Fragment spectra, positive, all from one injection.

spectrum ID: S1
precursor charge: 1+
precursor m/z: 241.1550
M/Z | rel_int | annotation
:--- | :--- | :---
86.0970 | 3 | 
98.0606 | 16 | C5H8NO+
100.0762 | 78 | C5H10NO+
114.0918 | 4 | C6H12NO+
125.0712 | 4 | C6H9N2O+
128.0709 | 12 | C6H10NO2+
153.1387 | 3 | 
181.1337 | 48 | C10H17N2O+
195.1130 | 2 | 
200.1482 | 2 | 
209.1287 | 22 | C11H17N2O2+
213.1599 | 12 | C11H21N2O2+
241.1548 | 100 | precursor
$$$$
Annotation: Likely formula C12H20N2O3 ([M+H]+, ion C12H21N2O3+). Likely class: Carboxylic acids and derivatives. (p = 0.86). Eluted at 5.9 min.
Ranked candidates for C12H20N2O3 [M+H]+: Gallaecimonamide B, COC12CCCN1C(=O)C(CC(C)C)NC2=O (0.21); Methylcordysinin A, COC1CCC2C(=O)NC(CC(C)C)C(=O)N12 (0.13); none of these (0.66)

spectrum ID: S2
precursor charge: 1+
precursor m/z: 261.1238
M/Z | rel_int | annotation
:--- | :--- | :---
86.0607 | 15 | C4H8NO+
86.0971 | 17 | C5H12N+
107.0496 | 6 | C7H7O+
114.0553 | 6 | C5H8NO2+
114.0918 | 3 | 
120.0811 | 100 | C8H10N+
136.0759 | 11 | C8H10NO+
155.0816 | 3 | 
170.0696 | 2 | 
170.0950 | 2 | 
187.1232 | 9 | C12H15N2+
188.1077 | 2 | 
188.1436 | 9 | 
197.1286 | 5 | 
215.1183 | 15 | C13H15N2O+
216.1385 | 8 | 
233.1290 | 7 | C13H17N2O2+
233.1649 | 8 | 
243.1126 | 6 | C14H15N2O2+
261.1234 | 55 | precursor
$$$$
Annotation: Likely formula C14H16N2O3 ([M+H]+, ion C14H17N2O3+). Likely class: Carboxylic acids and derivatives. (p = 0.96). Eluted at 5.9 min.
Ranked candidates for C14H16N2O3 [M+H]+: cyclo(Phe-4-Hyp), O=C1C(Cc2ccccc2)N=C(O)C2CC(O)CN12 (0.26); cyclo(-L-Phe-D-6-Hyp), O=C1C(Cc2ccccc2)N=C(O)C2(O)CCCN12 (0.10); 3S-hydroxylcyclo(S-Pro-S-Phe), O=C1NC(Cc2ccccc2)C(=O)N2C(O)CCC12 (0.04); none of these (0.60)

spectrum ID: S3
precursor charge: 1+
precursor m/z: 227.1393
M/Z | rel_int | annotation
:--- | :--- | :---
86.0607 | 17 | C4H8NO+
86.0970 | 70 | C5H12N+
98.0606 | 4 | C5H8NO+
100.0762 | 15 | C5H10NO+
114.0553 | 8 | C5H8NO2+
114.0917 | 8 | C6H12NO+
125.0712 | 2 | 
128.0708 | 2 | 
136.1122 | 2 | 
153.1387 | 6 | C9H17N2+
154.1228 | 3 | C9H16NO+
154.1591 | 6 | 
167.1180 | 10 | C9H15N2O+
181.0977 | 2 | 
181.1336 | 10 | C10H17N2O+
182.1541 | 8 | 
195.1131 | 5 | C10H15N2O2+
199.1442 | 9 | C10H19N2O2+
199.1806 | 5 | 
209.1288 | 3 | C11H17N2O2+
227.1392 | 100 | precursor
$$$$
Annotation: Likely formula C11H18N2O3 ([M+H]+, ion C11H19N2O3+). Likely class: Carboxylic acids and derivatives. (p = 0.85). Eluted at 5.9 min.
Ranked candidates for C11H18N2O3 [M+H]+: cyclo(L-Leu-L-4-Hyp), CC(C)CC1NC(=O)C2CC(O)CN2C1=O (0.15); CC(C)CC1NC(=O)C2C(O)CCN2C1=O (0.11); CCC(C)C1NC(=O)C2CC(O)CN2C1=O (0.06); CCC(C)C1NC(=O)C2C(O)CCN2C1=O (0.04); CC(C)CC1N=C(O)C2CCC(O)N2C1=O (0.03); none of these (0.61)

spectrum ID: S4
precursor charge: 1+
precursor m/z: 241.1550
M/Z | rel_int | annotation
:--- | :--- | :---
86.0970 | 2 | 
98.0606 | 17 | C5H8NO+
100.0762 | 74 | C5H10NO+
114.0553 | 2 | 
114.0918 | 5 | C6H12NO+
125.0711 | 4 | C6H9N2O+
128.0708 | 13 | C6H10NO2+
153.1388 | 3 | C9H17N2+
181.1337 | 47 | C10H17N2O+
195.1131 | 2 | 
200.1483 | 2 | 
209.1286 | 23 | C11H17N2O2+
213.1599 | 13 | C11H21N2O2+
223.1083 | 2 | 
241.1547 | 100 | precursor
$$$$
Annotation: Likely formula C12H20N2O3 ([M+H]+, ion C12H21N2O3+). Likely class: Carboxylic acids and derivatives. (p = 0.86). Eluted at 6.0 min.
Ranked candidates for C12H20N2O3 [M+H]+: Gallaecimonamide B, COC12CCCN1C(=O)C(CC(C)C)NC2=O (0.21); Methylcordysinin A, COC1CCC2C(=O)NC(CC(C)C)C(=O)N12 (0.13); none of these (0.66)

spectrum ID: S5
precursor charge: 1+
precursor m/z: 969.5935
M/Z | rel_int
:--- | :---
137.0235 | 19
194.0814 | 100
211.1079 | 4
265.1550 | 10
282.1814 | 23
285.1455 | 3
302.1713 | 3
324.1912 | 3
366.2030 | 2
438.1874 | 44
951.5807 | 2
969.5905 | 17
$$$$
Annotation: Not annotated. Eluted at 6.0 min.

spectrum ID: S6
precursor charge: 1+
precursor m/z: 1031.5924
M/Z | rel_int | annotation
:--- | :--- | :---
126.0222 | 15 | C2H8NO3S+
159.1170 | 3 | 
199.1481 | 4 | 
208.0640 | 7 | C7H14NO4S+
209.1327 | 10 | 
211.1479 | 2 | 
213.1639 | 5 | C16H21+
227.1432 | 9 | C16H19O+
227.1784 | 4 | 
241.1951 | 3 | 
319.2421 | 18 | 
337.2527 | 40 | 
462.2676 | 100 | C26H40NO4S+
480.2781 | 26 | 
498.2883 | 10 | 
$$$$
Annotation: Ion formula C52H91N2O14S2+; adduct and structure open. Likely class: Steroids and steroid derivatives. (p = 1.00). Eluted at 6.0 min.
Ranked candidates for C26H45NO7S [2M+H]+: Taurocholic acid, CC(CCC(=O)NCCS(=O)(=O)O)C1CCC2C3C(O)CC4CC(O)CCC4(C)C3CC(O)C12C (0.30); none of these (0.70)

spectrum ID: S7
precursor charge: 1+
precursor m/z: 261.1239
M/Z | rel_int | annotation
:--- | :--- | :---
86.0607 | 16 | C4H8NO+
86.0971 | 18 | C5H12N+
107.0496 | 4 | C7H7O+
114.0553 | 6 | C5H8NO2+
114.0917 | 2 | 
120.0811 | 100 | C8H10N+
136.0759 | 14 | C8H10NO+
155.0822 | 3 | 
170.0692 | 2 | 
170.0952 | 2 | 
187.1231 | 8 | C12H15N2+
188.1436 | 8 | 
197.1288 | 6 | 
215.1182 | 16 | C13H15N2O+
216.1385 | 8 | 
233.1292 | 5 | C13H17N2O2+
233.1649 | 8 | 
243.1128 | 4 | C14H15N2O2+
261.1239 | 56 | precursor
$$$$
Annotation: Likely formula C14H16N2O3 ([M+H]+, ion C14H17N2O3+). Likely class: Carboxylic acids and derivatives. (p = 0.96). Eluted at 6.0 min.
Ranked candidates for C14H16N2O3 [M+H]+: cyclo(Phe-4-Hyp), O=C1C(Cc2ccccc2)N=C(O)C2CC(O)CN12 (0.26); cyclo(-L-Phe-D-6-Hyp), O=C1C(Cc2ccccc2)N=C(O)C2(O)CCCN12 (0.10); 3S-hydroxylcyclo(S-Pro-S-Phe), O=C1NC(Cc2ccccc2)C(=O)N2C(O)CCC12 (0.04); none of these (0.60)

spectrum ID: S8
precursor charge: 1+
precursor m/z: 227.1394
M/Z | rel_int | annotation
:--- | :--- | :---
86.0606 | 17 | C4H8NO+
86.0970 | 69 | C5H12N+
98.0605 | 4 | C5H8NO+
100.0762 | 15 | C5H10NO+
114.0553 | 8 | C5H8NO2+
114.0916 | 7 | C6H12NO+
125.0712 | 2 | 
128.0707 | 2 | 
136.1123 | 2 | 
153.1387 | 6 | C9H17N2+
154.1228 | 2 | 
154.1591 | 5 | 
167.1180 | 10 | C9H15N2O+
181.0976 | 3 | C9H13N2O2+
181.1335 | 10 | C10H17N2O+
182.1540 | 8 | 
195.1130 | 5 | C10H15N2O2+
199.1442 | 9 | C10H19N2O2+
199.1806 | 4 | 
209.1288 | 3 | 
227.1392 | 100 | precursor
$$$$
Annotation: Ion formula C11H19N2O3+; adduct and structure open. Likely class: Carboxylic acids and derivatives. (p = 1.00). Eluted at 6.0 min.

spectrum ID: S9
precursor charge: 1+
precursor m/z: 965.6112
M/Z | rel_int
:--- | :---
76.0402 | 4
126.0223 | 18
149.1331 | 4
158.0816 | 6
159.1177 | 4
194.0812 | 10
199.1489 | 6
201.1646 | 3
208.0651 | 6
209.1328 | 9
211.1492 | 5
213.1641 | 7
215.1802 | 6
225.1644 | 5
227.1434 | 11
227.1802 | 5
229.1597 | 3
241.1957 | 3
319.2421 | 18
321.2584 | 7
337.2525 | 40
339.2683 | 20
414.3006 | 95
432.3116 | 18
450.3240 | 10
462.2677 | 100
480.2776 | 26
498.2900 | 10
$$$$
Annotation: No annotation. Eluted at 6.0 min.

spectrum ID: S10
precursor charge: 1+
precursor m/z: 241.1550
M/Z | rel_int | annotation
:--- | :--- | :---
86.0970 | 3 | 
98.0606 | 16 | C5H8NO+
100.0762 | 78 | C5H10NO+
114.0554 | 2 | 
114.0918 | 4 | C6H12NO+
125.0712 | 4 | C6H9N2O+
128.0708 | 13 | C6H10NO2+
147.1168 | 2 | 
153.1387 | 3 | 
181.1337 | 48 | C10H17N2O+
187.1486 | 2 | 
195.1128 | 2 | 
200.1480 | 2 | 
209.1287 | 22 | C11H17N2O2+
213.1599 | 12 | C11H21N2O2+
223.1692 | 4 | 
241.1548 | 100 | precursor
$$$$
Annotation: Likely formula C12H20N2O3 ([M+H]+, ion C12H21N2O3+). Likely class: Carboxylic acids and derivatives. (p = 0.86). Eluted at 6.1 min.
Ranked candidates for C12H20N2O3 [M+H]+: Gallaecimonamide B, COC12CCCN1C(=O)C(CC(C)C)NC2=O (0.21); Methylcordysinin A, COC1CCC2C(=O)NC(CC(C)C)C(=O)N12 (0.13); none of these (0.66)

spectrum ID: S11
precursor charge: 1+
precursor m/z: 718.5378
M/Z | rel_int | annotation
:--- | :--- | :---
81.0706 | 14 | C6H9+
83.0862 | 9 | C6H11+
85.1018 | 6 | C6H13+
93.0704 | 3 | 
95.0861 | 16 | C7H11+
97.1018 | 8 | C7H13+
107.0860 | 2 | 
109.1017 | 11 | C8H13+
111.1172 | 3 | 
121.1016 | 5 | C9H13+
123.1173 | 5 | C9H15+
135.1170 | 4 | C10H15+
137.1330 | 3 | 
149.1331 | 3 | 
577.5199 | 100 | C37H69O4+
$$$$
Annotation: Level 3: PE 34:1 | C39H76NO8P | [M+H]+. Sum composition; the individual chains are not resolved. Eluted at 6.1 min.

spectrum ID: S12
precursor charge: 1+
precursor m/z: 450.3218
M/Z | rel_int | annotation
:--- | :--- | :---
76.0400 | 13 | C2H6NO2+
81.0705 | 4 | C6H9+
95.0861 | 5 | C7H11+
107.0860 | 6 | C8H11+
109.1017 | 4 | C8H13+
121.1015 | 5 | C9H13+
133.1012 | 4 | C10H13+
135.1170 | 8 | C10H15+
137.0234 | 5 | C7H5O3+
147.1170 | 7 | C11H15+
149.1326 | 5 | C11H17+
158.0813 | 8 | C7H12NO3+
159.1170 | 5 | C12H15+
161.1326 | 7 | C12H17+
175.1484 | 4 | C13H19+
194.0815 | 5 | C10H12NO3+
201.1639 | 7 | C15H21+
203.1434 | 4 | C14H19O+
211.1483 | 7 | C16H19+
213.1640 | 4 | C16H21+
215.1796 | 12 | C16H23+
225.1643 | 4 | C17H21+
229.1592 | 7 | C16H21O+
229.1947 | 5 | C17H25+
243.1745 | 4 | C17H23O+
321.2578 | 22 | C24H33+
339.2683 | 31 | C24H35O+
414.3006 | 100 | C26H40NO3+
$$$$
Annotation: [M+H]+ of C26H43NO5: Glycoursodeoxycholic acid, CC(CCC(=O)NCC(=O)O)C1CCC2C3C(O)CC4CC(O)CCC4(C)C3CCC12C, or an isomer much like it. Likely class: Steroids and steroid derivatives. (p = 0.98). Eluted at 6.1 min.
Ranked candidates for C26H43NO5 [M+H]+: glycodeoxycholic acid, CC(CCC(=O)NCC(=O)O)C1CCC2C3CCC4CC(O)CCC4(C)C3CC(O)C12C (0.30); Glycoursodeoxycholic acid, CC(CCC(=O)NCC(=O)O)C1CCC2C3C(O)CC4CC(O)CCC4(C)C3CCC12C (0.11); none of these (0.59)

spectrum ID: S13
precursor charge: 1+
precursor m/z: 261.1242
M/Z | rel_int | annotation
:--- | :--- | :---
86.0607 | 16 | C4H8NO+
86.0971 | 17 | C5H12N+
98.0601 | 2 | 
107.0495 | 5 | C7H7O+
114.0554 | 7 | C5H8NO2+
114.0915 | 3 | 
120.0811 | 100 | C8H10N+
136.0759 | 14 | C8H10NO+
155.0818 | 3 | 
163.0725 | 3 | 
170.0692 | 2 | 
170.0955 | 3 | 
177.0884 | 6 | 
187.1231 | 10 | C12H15N2+
188.1435 | 9 | 
197.1286 | 6 | 
207.0993 | 3 | 
209.1150 | 2 | 
215.1181 | 15 | C13H15N2O+
216.1384 | 7 | 
233.1291 | 6 | C13H17N2O2+
233.1647 | 8 | 
239.1251 | 2 | 
243.1132 | 6 | C14H15N2O2+
261.1241 | 57 | precursor
$$$$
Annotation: Ion formula C14H17N2O3+; adduct and structure open. Likely class: Carboxylic acids and derivatives. (p = 1.00). Eluted at 6.1 min.

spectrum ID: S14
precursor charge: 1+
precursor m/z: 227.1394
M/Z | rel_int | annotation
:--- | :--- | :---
86.0607 | 17 | C4H8NO+
86.0970 | 70 | C5H12N+
98.0606 | 4 | C5H8NO+
100.0762 | 15 | C5H10NO+
114.0553 | 7 | C5H8NO2+
114.0917 | 8 | C6H12NO+
125.0712 | 2 | 
128.0708 | 2 | 
136.1122 | 2 | 
153.1387 | 6 | C9H17N2+
154.1229 | 3 | 
154.1591 | 5 | 
167.1180 | 10 | C9H15N2O+
181.0976 | 3 | C9H13N2O2+
181.1336 | 10 | C10H17N2O+
182.1541 | 8 | 
195.1132 | 5 | C10H15N2O2+
199.1443 | 9 | C10H19N2O2+
199.1807 | 5 | 
209.1286 | 3 | C11H17N2O2+
227.1392 | 100 | precursor
$$$$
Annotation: Ion formula C11H19N2O3+; adduct and structure open. Likely class: Carboxylic acids and derivatives. (p = 1.00). Eluted at 6.1 min.

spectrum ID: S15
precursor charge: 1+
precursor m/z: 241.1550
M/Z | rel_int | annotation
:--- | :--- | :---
86.0970 | 3 | 
98.0606 | 17 | C5H8NO+
100.0762 | 76 | C5H10NO+
114.0553 | 2 | 
114.0918 | 5 | C6H12NO+
125.0713 | 4 | C6H9N2O+
128.0709 | 13 | C6H10NO2+
153.1386 | 3 | 
181.1337 | 46 | C10H17N2O+
195.1130 | 2 | 
195.1499 | 2 | 
200.1485 | 3 | 
209.1287 | 22 | C11H17N2O2+
213.1600 | 12 | C11H21N2O2+
223.1688 | 2 | 
241.1549 | 100 | precursor
$$$$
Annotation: Likely formula C12H20N2O3 ([M+H]+, ion C12H21N2O3+). Likely class: Carboxylic acids and derivatives. (p = 0.86). Eluted at 6.1 min.
Ranked candidates for C12H20N2O3 [M+H]+: Gallaecimonamide B, COC12CCCN1C(=O)C(CC(C)C)NC2=O (0.21); Methylcordysinin A, COC1CCC2C(=O)NC(CC(C)C)C(=O)N12 (0.13); none of these (0.66)

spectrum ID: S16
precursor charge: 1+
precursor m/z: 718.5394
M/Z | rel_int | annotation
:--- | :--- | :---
81.0705 | 13 | C6H9+
83.0862 | 10 | C6H11+
85.1018 | 7 | C6H13+
93.0704 | 3 | 
95.0861 | 18 | C7H11+
97.1017 | 8 | C7H13+
107.0859 | 2 | 
109.1016 | 9 | C8H13+
111.1173 | 3 | 
121.1015 | 5 | C9H13+
123.1172 | 4 | 
135.1168 | 4 | C10H15+
577.5197 | 100 | C37H69O4+
$$$$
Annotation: Fragments are those of a phosphatidylethanolamine. Mass fits PE 34:1, C39H76NO8P, as [M+H]+. Only the total of carbons and double bonds is known. Eluted at 6.2 min.

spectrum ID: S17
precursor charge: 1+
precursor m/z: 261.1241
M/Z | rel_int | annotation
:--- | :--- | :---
86.0607 | 16 | C4H8NO+
86.0971 | 18 | C5H12N+
91.0547 | 2 | 
107.0496 | 5 | C7H7O+
114.0555 | 6 | C5H8NO2+
114.0917 | 2 | 
120.0811 | 100 | C8H10N+
136.0759 | 12 | C8H10NO+
155.0810 | 2 | 
170.0691 | 2 | 
187.1231 | 10 | C12H15N2+
188.1434 | 7 | 
197.1288 | 8 | 
215.1182 | 17 | C13H15N2O+
216.1384 | 8 | 
220.1166 | 2 | 
233.1289 | 7 | C13H17N2O2+
233.1647 | 8 | 
243.1133 | 6 | C14H15N2O2+
261.1240 | 59 | precursor
$$$$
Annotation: Likely formula C14H16N2O3 ([M+H]+, ion C14H17N2O3+). Likely class: Carboxylic acids and derivatives. (p = 0.96). Eluted at 6.2 min.
Ranked candidates for C14H16N2O3 [M+H]+: cyclo(Phe-4-Hyp), O=C1C(Cc2ccccc2)N=C(O)C2CC(O)CN12 (0.26); cyclo(-L-Phe-D-6-Hyp), O=C1C(Cc2ccccc2)N=C(O)C2(O)CCCN12 (0.10); 3S-hydroxylcyclo(S-Pro-S-Phe), O=C1NC(Cc2ccccc2)C(=O)N2C(O)CCC12 (0.04); none of these (0.60)

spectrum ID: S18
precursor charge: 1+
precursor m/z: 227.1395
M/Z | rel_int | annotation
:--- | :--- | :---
86.0606 | 16 | C4H8NO+
86.0970 | 64 | C5H12N+
98.0605 | 4 | C5H8NO+
100.0762 | 14 | C5H10NO+
114.0553 | 7 | C5H8NO2+
114.0917 | 7 | C6H12NO+
125.0712 | 2 | 
128.0708 | 2 | 
136.1122 | 2 | 
153.1387 | 6 | C9H17N2+
154.1227 | 2 | 
154.1590 | 5 | 
167.1180 | 9 | C9H15N2O+
181.0975 | 4 | C9H13N2O2+
181.1335 | 10 | C10H17N2O+
182.1540 | 8 | 
186.1321 | 1 | 
195.1131 | 4 | C10H15N2O2+
199.1442 | 9 | C10H19N2O2+
199.1806 | 4 | 
209.1287 | 3 | C11H17N2O2+
227.1392 | 100 | precursor
$$$$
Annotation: Ion formula C11H19N2O3+; adduct and structure open. Likely class: Carboxylic acids and derivatives. (p = 1.00). Eluted at 6.2 min.

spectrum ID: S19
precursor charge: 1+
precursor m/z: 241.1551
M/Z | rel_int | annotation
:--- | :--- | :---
86.0970 | 3 | 
98.0606 | 17 | C5H8NO+
100.0762 | 78 | C5H10NO+
114.0917 | 4 | C6H12NO+
125.0712 | 4 | C6H9N2O+
128.0708 | 13 | C6H10NO2+
153.1388 | 3 | 
181.1337 | 48 | C10H17N2O+
195.1131 | 3 | 
195.1498 | 2 | 
200.1487 | 2 | 
209.1286 | 23 | C11H17N2O2+
213.1599 | 13 | C11H21N2O2+
223.1086 | 2 | 
241.1548 | 100 | precursor
$$$$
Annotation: Likely formula C12H20N2O3 ([M+H]+, ion C12H21N2O3+). Likely class: Carboxylic acids and derivatives. (p = 0.86). Eluted at 6.2 min.
Ranked candidates for C12H20N2O3 [M+H]+: Gallaecimonamide B, COC12CCCN1C(=O)C(CC(C)C)NC2=O (0.21); Methylcordysinin A, COC1CCC2C(=O)NC(CC(C)C)C(=O)N12 (0.13); none of these (0.66)

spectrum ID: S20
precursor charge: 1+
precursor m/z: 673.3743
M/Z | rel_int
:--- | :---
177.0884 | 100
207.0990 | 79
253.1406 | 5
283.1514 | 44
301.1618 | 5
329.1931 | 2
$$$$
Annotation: Unassigned. Eluted at 6.3 min.

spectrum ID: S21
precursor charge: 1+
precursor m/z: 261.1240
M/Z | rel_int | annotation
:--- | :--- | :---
86.0607 | 16 | C4H8NO+
86.0971 | 18 | C5H12N+
91.0546 | 3 | 
105.0703 | 2 | 
107.0496 | 5 | C7H7O+
114.0554 | 5 | C5H8NO2+
114.0917 | 2 | 
120.0811 | 100 | C8H10N+
136.0759 | 15 | C8H10NO+
155.0817 | 2 | 
170.0951 | 2 | 
187.1232 | 11 | C12H15N2+
188.1434 | 8 | 
197.1289 | 7 | 
215.1181 | 16 | C13H15N2O+
216.1386 | 7 | 
220.1159 | 2 | 
233.1289 | 7 | C13H17N2O2+
233.1648 | 9 | 
243.1134 | 6 | C14H15N2O2+
261.1240 | 66 | precursor
$$$$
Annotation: Likely formula C14H16N2O3 ([M+H]+, ion C14H17N2O3+). Likely class: Carboxylic acids and derivatives. (p = 0.96). Eluted at 6.3 min.
Ranked candidates for C14H16N2O3 [M+H]+: cyclo(Phe-4-Hyp), O=C1C(Cc2ccccc2)N=C(O)C2CC(O)CN12 (0.26); cyclo(-L-Phe-D-6-Hyp), O=C1C(Cc2ccccc2)N=C(O)C2(O)CCCN12 (0.10); 3S-hydroxylcyclo(S-Pro-S-Phe), O=C1NC(Cc2ccccc2)C(=O)N2C(O)CCC12 (0.04); none of these (0.60)

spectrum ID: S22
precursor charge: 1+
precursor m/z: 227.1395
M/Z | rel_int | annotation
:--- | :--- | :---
86.0606 | 17 | C4H8NO+
86.0970 | 64 | C5H12N+
98.0605 | 4 | C5H8NO+
100.0762 | 14 | C5H10NO+
114.0553 | 7 | C5H8NO2+
114.0917 | 8 | C6H12NO+
125.0712 | 2 | 
128.0709 | 2 | 
136.1122 | 2 | 
153.1387 | 6 | C9H17N2+
154.1228 | 2 | 
154.1590 | 5 | 
167.1180 | 10 | C9H15N2O+
181.0975 | 4 | C9H13N2O2+
181.1335 | 10 | C10H17N2O+
182.1541 | 8 | 
186.1320 | 2 | 
195.1131 | 4 | C10H15N2O2+
199.1442 | 9 | C10H19N2O2+
199.1806 | 4 | 
209.0925 | 1 | 
209.1286 | 3 | C11H17N2O2+
227.1392 | 100 | precursor
$$$$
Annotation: Likely formula C11H18N2O3 ([M+H]+, ion C11H19N2O3+). Likely class: Carboxylic acids and derivatives. (p = 0.84). Eluted at 6.3 min.
Ranked candidates for C11H18N2O3 [M+H]+: cyclo(L-Leu-L-4-Hyp), CC(C)CC1NC(=O)C2CC(O)CN2C1=O (0.15); CC(C)CC1NC(=O)C2C(O)CCN2C1=O (0.11); CCC(C)C1NC(=O)C2CC(O)CN2C1=O (0.06); CCC(C)C1NC(=O)C2C(O)CCN2C1=O (0.04); CC(C)CC1N=C(O)C2CCC(O)N2C1=O (0.03); none of these (0.61)

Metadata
Species: Alteromonas
MS platform: Q Exactive
Preparation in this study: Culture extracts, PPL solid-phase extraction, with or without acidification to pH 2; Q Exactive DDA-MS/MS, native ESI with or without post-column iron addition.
Genotype: wild type
Medium: iron-free medium
Extract: PPL SPE, acidified to pH 2
Title: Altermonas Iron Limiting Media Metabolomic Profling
Keywords: Altermonas, Petrobactin, Siderophores, Metabolomics
MassIVE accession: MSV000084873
